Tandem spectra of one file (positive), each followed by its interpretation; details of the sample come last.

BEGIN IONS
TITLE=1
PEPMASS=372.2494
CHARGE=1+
74.0970 14 C4H12N+
100.1125 23 C6H14N+
114.0553 35 C5H8NO2+
129.0547 13 C6H9O3+
168.1383 17 C10H18NO+
196.1333 100 C11H18NO2+
210.1489 30 C12H20NO2+
228.1595 27 C12H22NO3+
245.1860 12 C12H25N2O3+
323.1965 22 C17H27N2O4+ (loss of CH7NO)
END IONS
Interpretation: Likely formula C18H33N3O5 ([M+H]+, ion C18H34N3O5+). (p = 0.91). Retention 222 s.

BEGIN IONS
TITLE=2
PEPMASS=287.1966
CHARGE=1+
74.0971 27 C4H12N+
86.0606 100 C4H8NO+
100.1125 35 C6H14N+
156.1385 74 C9H18NO+
170.1538 16 C10H20NO+
178.0871 12
184.1334 93 C10H18NO2+
199.1443 20 C10H19N2O2+ (loss of C4H8O2)
241.1225 14
269.1856 12
END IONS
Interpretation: Likely formula C14H26N2O4 ([M+H]+, ion C14H27N2O4+). (p = 0.94). Retention 220 s.

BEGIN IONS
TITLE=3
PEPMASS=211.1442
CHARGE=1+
82.0657 2
84.0814 89 C5H10N+
100.0762 12 C5H10NO+
110.0604 14 C6H8NO+
111.0445 8 C6H7O2+
128.0708 19 C6H10NO2+ (loss of C5H9N)
166.1228 100 C10H16NO+ (loss of CH3NO)
194.1177 98 C11H16NO2+ (loss of NH3)
211.1451 4 C11H19N2O2+ precursor
END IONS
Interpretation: Likely formula C11H18N2O2 ([M+H]+, ion C11H19N2O2+). (p = 0.74). Retention 219 s.

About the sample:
Source given for the study: environmental samples
Acquired on: Q Exactive HF
Preparation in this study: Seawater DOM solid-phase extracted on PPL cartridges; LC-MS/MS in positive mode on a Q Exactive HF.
Setting: incubation experiment E1
Material: seawater dissolved organic matter
Method: LC-MS/MS positive mode, Q Exactive HF
Extract: PPL solid-phase extraction
Project: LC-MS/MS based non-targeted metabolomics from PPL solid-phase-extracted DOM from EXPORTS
Tags: DOM, LC-MS/MS
